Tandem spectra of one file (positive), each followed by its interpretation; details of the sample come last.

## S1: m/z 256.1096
m/z 72.0810; rel_int 31; ion C4H10N+ | m/z 130.0500; rel_int 48 | m/z 131.0731; rel_int 38 | m/z 139.0311; rel_int 68; ion C8H8Cl+ | m/z 146.0601; rel_int 52 | m/z 147.0682; rel_int 38 | m/z 166.0418; rel_int 73; ion C9H9ClN+ loss of C4H10O2 | m/z 167.0497; rel_int 85 | m/z 182.0368; rel_int 140; ion C9H9ClNO+ loss of C4H10O | m/z 184.0526; rel_int 41; ion C9H11ClNO+ loss of C4H8O | m/z 200.0474; rel_int 117 | m/z 238.0991; rel_int 999; ion C13H17ClNO+ loss of H2O | m/z 239.1026; rel_int 150 | m/z 240.0961; rel_int 230 | m/z 256.1094; rel_int 68; ion C13H19ClNO2+ precursor
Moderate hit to Radafaxine, CC1NC(C)(C)COC1(O)c1cccc(Cl)c1; C13H18ClNO2 as [M+H]+. The formula is firmer than the structure. Could also be hydroxybupropion (CC(NC(C)(C)CO)C(=O)c1cccc(Cl)c1). Class: Organoheterocyclic compounds / Oxazinanes. Observed at 158 s.

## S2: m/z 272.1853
m/z 60.0812; rel_int 148; ion C3H10N+ | m/z 77.9941; rel_int 39 | m/z 83.0856; rel_int 137; ion C6H11+ | m/z 84.9597; rel_int 70 | m/z 85.0284; rel_int 999; ion C4H5O2+ | m/z 86.0318; rel_int 47 | m/z 90.9766; rel_int 292 | m/z 91.8892; rel_int 46 | m/z 102.0118; rel_int 41 | m/z 111.0805; rel_int 57; ion C7H11O+ | m/z 124.0263; rel_int 38 | m/z 130.1090; rel_int 112 | m/z 144.1021; rel_int 44; ion C7H14NO2+ | m/z 174.9006; rel_int 71 | m/z 192.9110; rel_int 96 | m/z 201.0920; rel_int 44 | m/z 212.1878; rel_int 48 | m/z 213.1121; rel_int 270; ion C11H17O4+ loss of C3H9N | m/z 214.1154; rel_int 50 | m/z 220.9058; rel_int 43 | m/z 241.0609; rel_int 46 | m/z 272.1855; rel_int 681; ion C14H26NO4+ precursor
Fragments are those of a acylcarnitine. Mass fits CAR 7:1, C14H25NO4, as [M+H]+. Observed at 156 s.

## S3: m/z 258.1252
m/z 57.0703; rel_int 53; ion C4H9+ | m/z 70.0654; rel_int 34 | m/z 116.0706; rel_int 32 | m/z 123.0810; rel_int 35 | m/z 168.0573; rel_int 95; ion C9H11ClN+ loss of C4H10O2 | m/z 184.0525; rel_int 999; ion C9H11ClNO+ loss of C4H10O | m/z 185.0561; rel_int 110 | m/z 186.0494; rel_int 214 | m/z 202.0633; rel_int 114; ion C9H13ClNO2+ loss of C4H8 | m/z 204.0590; rel_int 30 | m/z 240.0962; rel_int 40 | m/z 258.1254; rel_int 283; ion C13H21ClNO2+ precursor
Ion C13H21ClNO2+, likely [M+H]+ of C13H20ClNO2; structure open. Estimated probability 0.96. Observed at 163 s.
Candidates for C13H20ClNO2 [M+H]+, with the chance of each: CC(NC(C)(C)C)C(O)c1ccc(O)c(Cl)c1, p=0.45; not listed, p=0.55

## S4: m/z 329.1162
m/z 70.0653; rel_int 154; ion C4H8N+ | m/z 72.0447; rel_int 33; ion C3H6NO+ | m/z 80.9478; rel_int 82 | m/z 81.0699; rel_int 53; ion C6H9+ | m/z 86.0962; rel_int 30; ion C5H12N+ | m/z 91.8894; rel_int 35 | m/z 102.0913; rel_int 524; ion C5H12NO+ | m/z 123.1169; rel_int 81; ion C9H15+ | m/z 137.0578; rel_int 38 | m/z 208.0634; rel_int 33; ion C10H11ClN3+ | m/z 236.0745; rel_int 34 | m/z 243.0317; rel_int 72; ion C13H8ClN2O+ loss of C4H10N2 | m/z 260.0585; rel_int 107; ion C13H11ClN3O+ loss of C4H7N | m/z 269.0473; rel_int 105; ion C15H10ClN2O+ loss of C2H8N2 | m/z 285.1809; rel_int 35 | m/z 286.0736; rel_int 343; ion C15H13ClN3O+ loss of C2H5N | m/z 287.0775; rel_int 37 | m/z 288.0711; rel_int 85 | m/z 312.7556; rel_int 32 | m/z 313.0848; rel_int 92; ion C16H14ClN4O+ loss of CH4 | m/z 320.9259; rel_int 33 | m/z 329.1161; rel_int 999; ion C17H18ClN4O+ precursor
Ion C17H18ClN4O+, likely [M+H]+ of C17H17ClN4O; structure open. Likely class: Benzodiazepines. Estimated probability 0.95. Observed at 157 s.

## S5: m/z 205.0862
m/z 90.9765; rel_int 124 | m/z 91.8881; rel_int 45 | m/z 103.0543; rel_int 56; ion C8H7+ | m/z 109.0649; rel_int 103; ion C7H9O+ loss of C5H4O2 | m/z 116.0529; rel_int 89 | m/z 127.0754; rel_int 51 | m/z 128.9508; rel_int 30 | m/z 131.0493; rel_int 999; ion C9H7O+ loss of C3H6O2 | m/z 132.0528; rel_int 41 | m/z 157.0647; rel_int 95; ion C11H9O+ loss of CH4O2 | m/z 159.0805; rel_int 33 | m/z 163.9402; rel_int 47 | m/z 169.0860; rel_int 42 | m/z 175.0753; rel_int 72; ion C11H11O2+ loss of CH2O | m/z 187.0758; rel_int 70; ion C12H11O2+ loss of H2O | m/z 187.0966; rel_int 31 | m/z 187.1481; rel_int 53 | m/z 205.0858; rel_int 106; ion C12H13O3+ precursor
The ion is C12H13O3+. Estimated probability 0.92. Observed at 178 s.

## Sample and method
Organism or sample type: Homo sapiens
Instrument: Q Exactive
Clinical group: schizophrenia
Material: stool
Method: positive mode, Q Exactive
Dataset: Schizophrenia and aging study
Tags: Metabolomics, Stool, LC/MS
